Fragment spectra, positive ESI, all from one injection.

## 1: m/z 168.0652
  (69.070 89) <C5H9+ (C3HNO3 lost)>
  (70.065 10) <C4H8N+ (C4H2O3 lost)>
  (84.960 57)
  (102.970 14)
  (105.963 14)
  (112.076 16) <C6H10NO+ (C2O2 lost)>
  (140.034 100) <C6H6NO3+ (C2H4 lost)>
  (140.070 91) <C7H10NO2+ (CO lost)>
  (141.038 8)
  (168.066 22) <C8H10NO3+ (precursor)>
-> The ion is C8H10NO3+. Retention time: 46 s.

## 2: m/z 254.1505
  (70.065 24) <C4H8N+ (C8H12N2O3 lost)>
  (84.081 13) <C5H10N+ (C7H10N2O3 lost)>
  (86.096 11) <C5H12N+ (C7H8N2O3 lost)>
  (110.071 100) <C5H8N3+ (C7H12O3 lost)>
  (112.076 43) <C6H10NO+ (C6H10N2O2 lost)>
  (140.071 28) <C7H10NO2+ (C5H10N2O lost)>
  (156.077 89) <C6H10N3O2+ (C6H10O lost)>
  (208.145 16) <C11H18N3O+ (CH2O2 lost)>
  (213.922 29)
  (254.151 35) <C12H20N3O3+ (precursor)>
-> [M+H]+ of C12H19N3O3; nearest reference CCCCCC(=O)NC(Cc1c[nH]cn1)C(=O)O, or a close isomer. Retention time: 78 s.

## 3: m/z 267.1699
  (70.065 5) <C4H8N+ (C10H15NO3 lost)>
  (84.081 6) <C5H10N+ (C9H13NO3 lost)>
  (86.097 8) <C5H12N+ (C9H11NO3 lost)>
  (120.081 4) <C8H10N+ (C6H13NO3 lost)>
  (123.092 30) <C7H11N2+ (C7H12O3 lost)>
  (163.123 24) <C10H15N2+ (C4H8O3 lost)>
  (190.050 4)
  (221.165 16) <C13H21N2O+ (CH2O2 lost)>
  (222.171 17) <C13H22N2O+•>
  (267.170 100) <C14H23N2O3+ (precursor)>
-> Ion formula probably C14H23N2O3+. Retention time: 93 s.

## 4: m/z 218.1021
  (60.045 6) <C2H6NO+ (C7H10O4 lost)>
  (71.049 14) <C4H7O+ (C5H9NO4 lost)>
  (84.045 33) <C4H6NO+ (C5H10O4 lost)>
  (102.055 25) <C4H8NO2+ (C5H8O3 lost)>
  (130.050 100) <C5H8NO3+ (C4H8O2 lost)>
  (131.053 5)
  (132.102 7) <C6H14NO2+ (C3H2O3 lost)>
  (148.060 64) <C5H10NO4+ (C4H6O lost)>
  (155.070 5) <C8H11O3+ (CH5NO2 lost)>
  (173.082 6) <C8H13O4+ (CH3NO lost)>
-> Likely formula C9H15NO5 ([M+H]+, ion C9H16NO5+). Likely class: Carboxylic acids and derivatives. Retention time: 45 s.
Chance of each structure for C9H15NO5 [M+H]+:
2-(butanoylamino)pentanedioic acid, CCCC(=O)NC(CCC(=O)O)C(=O)O 43%
not listed 57%

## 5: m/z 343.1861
  (70.066 56) <C4H8N+>
  (72.081 24) <C4H10N+>
  (84.081 25) <C5H10N+>
  (86.097 32) <C5H12N+>
  (116.071 24) <C5H10NO2+>
  (163.075 18) <C10H11O2+ (C7H12N6 lost)>
  (198.160 28)
  (239.060 18)
  (284.139 36) <C16H18N3O2+ (CH5N3 lost)>
  (343.187 100) <C17H23N6O2+ (precursor)>
-> The ion is C17H23N6O2+. Retention time: 68 s.
Chance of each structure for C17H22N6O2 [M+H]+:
NC(N)=NCCCC1NC(=O)C(Cc2c[nH]c3ccccc23)NC1=O 40%
not listed 60%

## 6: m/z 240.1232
  (55.055 12) <C4H7+ (C8H11NO4 lost)>
  (71.049 6) <C4H7O+ (C8H11NO3 lost)>
  (84.081 6) <C5H10N+ (C7H8O4 lost)>
  (101.060 19) <C5H9O2+ (C7H9NO2 lost)>
  (140.071 47) <C7H10NO2+ (C5H8O2 lost)>
  (151.021 9)
  (195.045 6)
  (195.150 8)
  (223.095 6) <C12H15O4+ (NH3 lost)>
  (240.123 100) <C12H18NO4+ (precursor)>
-> Ion formula probably C12H18NO4+. Retention time: 69 s.

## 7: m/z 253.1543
  (55.055 24) <C4H7+ (C9H14N2O3 lost)>
  (70.065 22) <C4H8N+ (C9H13NO3 lost)>
  (84.081 43) <C5H10N+ (C8H11NO3 lost)>
  (86.097 38) <C5H12N+ (C8H9NO3 lost)>
  (101.060 39) <C5H9O2+ (C8H12N2O lost)>
  (135.091 19) <C8H11N2+ (C5H10O3 lost)>
  (148.112 67) <C10H14N+ (C3H7NO3 lost)>
  (153.102 71) <C8H13N2O+ (C5H8O2 lost)>
  (195.113 27) <C10H15N2O2+ (C3H6O lost)>
  (253.154 100) <C13H21N2O3+ (precursor)>
-> Likely formula C13H20N2O3 ([M+H]+, ion C13H21N2O3+). Retention time: 42 s.

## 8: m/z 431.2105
  (70.066 12) <C4H8N+>
  (72.081 100) <C4H10N+>
  (86.096 15) <C5H12N+>
  (116.071 34) <C5H10NO2+>
  (149.060 10) <C9H9O2+>
  (199.072 18) <C8H11N2O4+>
  (215.139 8) <C10H19N2O3+>
  (217.083 15) <C8H13N2O5+>
  (298.139 29) <C13H20N3O5+ (C5H11NO3 lost)>
  (316.150 7) <C13H22N3O6+ (C5H9NO2 lost)>
-> Likely formula C18H30N4O8 ([M+H]+, ion C18H31N4O8+). Retention time: 71 s.

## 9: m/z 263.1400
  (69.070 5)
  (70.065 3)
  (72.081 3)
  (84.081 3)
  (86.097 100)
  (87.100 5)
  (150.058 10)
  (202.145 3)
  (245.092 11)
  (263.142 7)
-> Unknown. Retention time: 64 s.

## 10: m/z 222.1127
  (58.066 19) <C3H8N+ (C9H8O3 lost)>
  (87.044 42) <C4H7O2+ (C8H9NO lost)>
  (119.049 20) <C8H7O+ (C4H9NO2 lost)>
  (120.081 100) <C8H10N+ (C4H6O3 lost)>
  (137.046 37)
  (137.107 36)
  (149.023 19)
  (166.086 71) <C9H12NO2+ (C3H4O lost)>
  (177.103 26)
  (222.112 47) <C12H16NO3+ (precursor)>
-> [M+H]+ of C12H15NO3; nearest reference CCC(=O)NC(Cc1ccccc1)C(=O)O, or a close isomer. Retention time: 59 s.

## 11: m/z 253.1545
  (70.066 17) <C4H8N+ (C9H13NO3 lost)>
  (72.081 18) <C4H10N+ (C9H11NO3 lost)>
  (84.081 24) <C5H10N+ (C8H11NO3 lost)>
  (86.097 22) <C5H12N+ (C8H9NO3 lost)>
  (109.076 18) <C6H9N2+ (C7H12O3 lost)>
  (120.081 21) <C8H10N+ (C5H11NO3 lost)>
  (136.076 26) <C8H10NO+ (C5H11NO2 lost)>
  (156.102 15) <C8H14NO2+ (C5H7NO lost)>
  (235.144 23) <C13H19N2O2+ (H2O lost)>
  (253.154 100) <C13H21N2O3+ (precursor)>
-> Ion formula probably C13H21N2O3+. Retention time: 68 s.

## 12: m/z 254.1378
  (84.081 15) <C5H10N+ (C8H10O4 lost)>
  (86.096 12) <C5H12N+ (C8H8O4 lost)>
  (105.070 47) <C8H9+ (C5H11NO4 lost)>
  (109.029 14) <C6H5O2+ (C7H15NO2 lost)>
  (120.081 12) <C8H10N+ (C5H10O4 lost)>
  (137.107 12)
  (166.086 15) <C9H12NO2+ (C4H8O2 lost)>
  (213.923 22)
  (236.128 100) <C13H18NO3+ (H2O lost)>
  (237.132 16)
-> Likely formula C13H19NO4 ([M+H]+, ion C13H20NO4+). Retention time: 57 s.

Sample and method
Sample origin: Rattus norvegicus
Acquired on: Q Exactive
Sample metadata: material: feces
Project: ONR RatStudy
Keywords: Sleep Deprivation
